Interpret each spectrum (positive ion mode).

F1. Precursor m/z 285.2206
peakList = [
    (57.070, 11, "C4H9+"),
    (67.054, 13, "C5H7+"),
    (69.070, 11, "C5H9+"),
    (81.070, 12, "C6H9+"),
    (95.085, 11, "C7H11+ (loss of C13H18O)"),
    (119.085, 9, "C9H11+ (loss of C11H18O)"),
    (121.101, 9, "C9H13+ (loss of C11H16O)"),
    (131.085, 9, "C10H11+ (loss of C10H18O)"),
    (145.101, 13, "C11H13+ (loss of C9H16O)"),
    (185.132, 11, "C14H17+ (loss of C6H12O)"),
    (197.132, 9, "C15H17+ (loss of C5H12O)"),
    (201.164, 11, "C15H21+ (loss of C5H8O)"),
    (267.210, 37, "C20H27+ (loss of H2O)"),
    (285.220, 100, "C20H29O+ (precursor)")
]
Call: Composition C20H29O+; not identified further. Estimated probability 1.00. Retention 495 s.

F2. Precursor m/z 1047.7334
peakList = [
    (60.081, 14, "C3H10N+"),
    (86.096, 44, "C5H12N+"),
    (104.107, 100, "C5H14NO+"),
    (124.999, 15, "C2H6O4P+"),
    (184.073, 96, "C5H15NO4P+"),
    (1047.732, 23, "C52H109N2O14P2+ (precursor)")
]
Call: Composition C52H109N2O14P2+; not identified further. Class: Glycerophospholipids. Estimated probability 0.99. Retention 496 s.

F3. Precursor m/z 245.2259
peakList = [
    (67.054, 31, "C5H7+ (loss of C13H22)"),
    (79.054, 25, "C6H7+ (loss of C12H22)"),
    (81.070, 40, "C6H9+ (loss of C12H20)"),
    (91.054, 29, "C7H7+ (loss of C11H22)"),
    (93.070, 34, "C7H9+ (loss of C11H20)"),
    (95.085, 34, "C7H11+ (loss of C11H18)"),
    (105.070, 21, "C8H9+ (loss of C10H20)"),
    (107.085, 28, "C8H11+ (loss of C10H18)"),
    (119.085, 29, "C9H11+ (loss of C9H18)"),
    (121.101, 31, "C9H13+ (loss of C9H16)"),
    (133.101, 35, "C10H13+ (loss of C8H16)"),
    (147.116, 20, "C11H15+ (loss of C7H14)"),
    (161.132, 32, "C12H17+ (loss of C6H12)"),
    (245.225, 100, "C18H29+ (precursor)")
]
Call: Composition C18H29+; not identified further. Estimated probability 1.00. Retention 496 s.

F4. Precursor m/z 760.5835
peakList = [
    (60.081, 9, "C3H10N+"),
    (86.096, 39, "C5H12N+"),
    (125.000, 24, "C2H6O4P+"),
    (184.073, 100, "C5H15NO4P+"),
    (760.582, 45, "C42H83NO8P+ (precursor)")
]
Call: Fragments are those of a phosphatidylcholine. Mass fits PC 34:1, C42H82NO8P, as [M+H]+. Retention 497 s.

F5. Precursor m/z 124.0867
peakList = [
    (54.034, 3, "C3H4N+ (loss of C3H6N2)"),
    (56.049, 4, "C3H6N+ (loss of C3H4N2)"),
    (68.049, 1, "C4H6N+ (loss of C2H4N2)"),
    (74.924, 1),
    (80.954, 1),
    (81.045, 13, "C4H5N2+ (loss of C2H5N)"),
    (82.052, 2),
    (82.073, 3),
    (83.060, 22, "C4H7N2+ (loss of C2H3N)"),
    (96.044, 2),
    (96.068, 2),
    (97.076, 1, "C5H9N2+ (loss of HCN)"),
    (107.060, 3, "C6H7N2+ (loss of NH3)"),
    (124.087, 100, "C6H10N3+ (precursor)")
]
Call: Composition C6H10N3+; not identified further. Estimated probability 1.00. Retention 498 s.

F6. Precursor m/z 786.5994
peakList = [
    (60.081, 8, "C3H10N+"),
    (86.096, 42, "C5H12N+"),
    (124.999, 23, "C2H6O4P+"),
    (184.073, 100, "C5H15NO4P+"),
    (786.599, 50, "C44H85NO8P+ (precursor)")
]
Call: phosphatidylcholine; PC 36:2; C44H84NO8P; [M+H]+. Only the total of carbons and double bonds is known. Retention 498 s.

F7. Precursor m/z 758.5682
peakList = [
    (60.081, 8, "C3H10N+"),
    (86.096, 41, "C5H12N+"),
    (124.999, 25, "C2H6O4P+"),
    (184.073, 100, "C5H15NO4P+"),
    (758.567, 44, "C42H81NO8P+ (precursor)")
]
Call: Fragments are those of a phosphatidylcholine. Mass fits PC 34:2, C42H80NO8P, as [M+H]+. Retention 498 s.

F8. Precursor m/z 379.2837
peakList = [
    (67.054, 25, "C5H7+"),
    (79.054, 15, "C6H7+"),
    (81.070, 28, "C6H9+"),
    (91.054, 26, "C7H7+"),
    (93.070, 21, "C7H9+"),
    (95.085, 17, "C7H11+"),
    (105.070, 20, "C8H9+"),
    (119.085, 26, "C9H11+"),
    (121.101, 17, "C9H13+"),
    (133.101, 17, "C10H13+"),
    (203.179, 18, "C15H23+ (loss of C8H16O4)"),
    (269.225, 25, "C20H29+ (loss of C3H10O4)"),
    (287.236, 47, "C20H31O+ (loss of C3H8O3)"),
    (379.283, 100, "C23H39O4+ (precursor)")
]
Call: Composition C23H39O4+; not identified further. Class: Glycerolipids. Estimated probability 1.00. Retention 499 s.

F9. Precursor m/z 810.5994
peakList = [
    (60.081, 7, "C3H10N+"),
    (86.096, 35, "C5H12N+"),
    (124.999, 18, "C2H6O4P+"),
    (184.073, 100, "C5H15NO4P+"),
    (810.598, 21, "C46H85NO8P+ (precursor)")
]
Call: Fragments are those of a phosphatidylcholine. Mass fits PC 38:4, C46H84NO8P, as [M+H]+. Retention 499 s.

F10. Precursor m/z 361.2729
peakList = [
    (55.054, 14, "C4H7+"),
    (57.034, 17, "C3H5O+"),
    (67.054, 48, "C5H7+"),
    (79.054, 38, "C6H7+"),
    (81.070, 33, "C6H9+"),
    (91.054, 44, "C7H7+"),
    (93.070, 43, "C7H9+"),
    (95.085, 26, "C7H11+"),
    (105.070, 35, "C8H9+"),
    (117.070, 16, "C9H9+"),
    (119.085, 17, "C9H11+"),
    (121.101, 17, "C9H13+"),
    (129.054, 15, "C6H9O3+"),
    (361.273, 100, "C23H37O3+ (precursor)")
]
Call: Composition C23H37O3+; not identified further. Estimated probability 1.00. Retention 500 s.

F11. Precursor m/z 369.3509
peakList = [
    (67.054, 13, "C5H7+"),
    (69.070, 12, "C5H9+"),
    (81.070, 23, "C6H9+"),
    (83.085, 9, "C6H11+"),
    (95.085, 28, "C7H11+"),
    (105.069, 13, "C8H9+"),
    (107.085, 10, "C8H11+"),
    (109.101, 23, "C8H13+"),
    (119.085, 10, "C9H11+"),
    (133.101, 13, "C10H13+"),
    (135.117, 18, "C10H15+"),
    (147.116, 31, "C11H15+"),
    (161.132, 18, "C12H17+"),
    (369.350, 100, "C27H45+ (precursor)")
]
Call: Composition C27H45+; not identified further. Class: Steroids and steroid derivatives. Estimated probability 1.00. Retention 501 s.

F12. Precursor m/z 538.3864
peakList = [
    (57.070, 4, "C4H9+"),
    (60.081, 17, "C3H10N+"),
    (71.073, 5),
    (86.096, 56, "C5H12N+"),
    (104.107, 100, "C5H14NO+"),
    (124.999, 30, "C2H6O4P+"),
    (184.073, 92, "C5H15NO4P+"),
    (520.375, 4, "C27H55NO6P+ (loss of H2O)"),
    (538.386, 97, "C27H57NO7P+ (precursor)")
]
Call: Level 3: LPC 19:0 | C27H56NO7P | [M+H]+. Branching and the place of the chain on the backbone are not determined. Retention 501 s.

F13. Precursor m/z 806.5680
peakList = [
    (60.081, 7, "C3H10N+"),
    (86.096, 43, "C5H12N+"),
    (125.000, 24, "C2H6O4P+"),
    (184.073, 100, "C5H15NO4P+"),
    (806.566, 25, "C46H81NO8P+ (precursor)")
]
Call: Fragments are those of a phosphatidylcholine. Mass fits PC 38:6, C46H80NO8P, as [M+H]+. Retention 501 s.

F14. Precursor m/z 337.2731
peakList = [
    (55.054, 17, "C4H7+"),
    (57.034, 12, "C3H5O+"),
    (67.054, 34, "C5H7+"),
    (69.070, 21, "C5H9+"),
    (79.054, 9, "C6H7+"),
    (81.070, 37, "C6H9+"),
    (83.085, 12, "C6H11+"),
    (93.070, 11, "C7H9+"),
    (95.085, 33, "C7H11+"),
    (97.101, 8, "C7H13+"),
    (107.085, 6, "C8H11+"),
    (109.101, 11, "C8H13+"),
    (123.117, 7, "C9H15+"),
    (337.273, 100, "C21H37O3+ (precursor)")
]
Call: Composition C21H37O3+; not identified further. Estimated probability 1.00. Retention 502 s.

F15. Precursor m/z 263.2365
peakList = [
    (67.054, 69, "C5H7+ (loss of C13H24O)"),
    (69.070, 17, "C5H9+ (loss of C13H22O)"),
    (81.070, 97, "C6H9+ (loss of C12H22O)"),
    (83.085, 16, "C6H11+ (loss of C12H20O)"),
    (95.085, 83, "C7H11+ (loss of C11H20O)"),
    (107.085, 17, "C8H11+ (loss of C10H20O)"),
    (109.101, 54, "C8H13+ (loss of C10H18O)"),
    (121.101, 18, "C9H13+ (loss of C9H18O)"),
    (123.116, 28, "C9H15+ (loss of C9H16O)"),
    (133.101, 18, "C10H13+ (loss of C8H18O)"),
    (161.132, 16, "C12H17+ (loss of C6H14O)"),
    (165.163, 16, "C12H21+ (loss of C6H10O)"),
    (245.226, 53, "C18H29+ (loss of H2O)"),
    (263.236, 100, "C18H31O+ (precursor)")
]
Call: Composition C18H31O+; not identified further. Class: Fatty Acyls. Estimated probability 1.00. Retention 502 s.

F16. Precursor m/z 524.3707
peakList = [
    (60.081, 16, "C3H10N+"),
    (71.073, 4),
    (86.096, 54, "C5H12N+"),
    (104.107, 100, "C5H14NO+"),
    (124.999, 25, "C2H6O4P+"),
    (184.073, 88, "C5H15NO4P+"),
    (524.370, 91, "C26H55NO7P+ (precursor)")
]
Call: Level 3: LPC 18:0 | C26H54NO7P | [M+H]+. Retention 502 s.

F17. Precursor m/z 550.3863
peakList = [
    (60.081, 14, "C3H10N+"),
    (71.073, 5),
    (86.096, 50, "C5H12N+"),
    (104.107, 83, "C5H14NO+"),
    (124.999, 24, "C2H6O4P+"),
    (184.073, 73, "C5H15NO4P+"),
    (550.385, 100, "C28H57NO7P+ (precursor)")
]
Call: Fragments are those of a lysophosphatidylcholine. Mass fits LPC 20:1, C28H56NO7P, as [M+H]+. Retention 502 s.

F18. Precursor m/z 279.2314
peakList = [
    (55.054, 8, "C4H7+"),
    (67.054, 81, "C5H7+"),
    (69.070, 12, "C5H9+"),
    (79.054, 11, "C6H7+"),
    (81.070, 100, "C6H9+ (loss of C12H22O2)"),
    (93.070, 15, "C7H9+ (loss of C11H22O2)"),
    (95.085, 79, "C7H11+ (loss of C11H20O2)"),
    (107.085, 12, "C8H11+ (loss of C10H20O2)"),
    (109.101, 42, "C8H13+ (loss of C10H18O2)"),
    (121.101, 12, "C9H13+ (loss of C9H18O2)"),
    (123.116, 25, "C9H15+ (loss of C9H16O2)"),
    (135.116, 10, "C10H15+ (loss of C8H16O2)"),
    (137.132, 12, "C10H17+ (loss of C8H14O2)"),
    (279.231, 58, "C18H31O2+ (precursor)")
]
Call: Composition C18H31O2+; not identified further. Class: Fatty Acyls. Estimated probability 1.00. Retention 503 s.

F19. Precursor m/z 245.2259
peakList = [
    (67.054, 15, "C5H7+ (loss of C13H22)"),
    (79.054, 12, "C6H7+ (loss of C12H22)"),
    (81.070, 26, "C6H9+ (loss of C12H20)"),
    (91.054, 20, "C7H7+ (loss of C11H22)"),
    (93.070, 18, "C7H9+ (loss of C11H20)"),
    (95.085, 19, "C7H11+ (loss of C11H18)"),
    (107.085, 16, "C8H11+ (loss of C10H18)"),
    (119.085, 15, "C9H11+ (loss of C9H18)"),
    (121.101, 26, "C9H13+ (loss of C9H16)"),
    (133.101, 19, "C10H13+ (loss of C8H16)"),
    (147.116, 10, "C11H15+ (loss of C7H14)"),
    (161.132, 21, "C12H17+ (loss of C6H12)"),
    (175.148, 17, "C13H19+ (loss of C5H10)"),
    (245.226, 100, "C18H29+ (precursor)")
]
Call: Composition C18H29+; not identified further. Estimated probability 1.00. Retention 503 s.

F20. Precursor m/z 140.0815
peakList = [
    (57.045, 12, "C2H5N2+ (loss of C4H5NO)"),
    (57.935, 10),
    (58.029, 29, "C2H4NO+ (loss of C4H6N2)"),
    (71.060, 5, "C3H7N2+ (loss of C3H3NO)"),
    (98.071, 100, "C4H8N3+ (loss of C2H2O)"),
    (98.961, 5),
    (98.984, 15),
    (99.055, 39, "C4H7N2O+ (loss of C2H3N)"),
    (116.972, 70),
    (122.071, 56, "C6H8N3+ (loss of H2O)"),
    (140.081, 73, "C6H10N3O+ (precursor)")
]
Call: Composition C6H10N3O+; not identified further. Estimated probability 1.00. Retention 503 s.

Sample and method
Source: Mus musculus
MS platform: Q Exactive
Study: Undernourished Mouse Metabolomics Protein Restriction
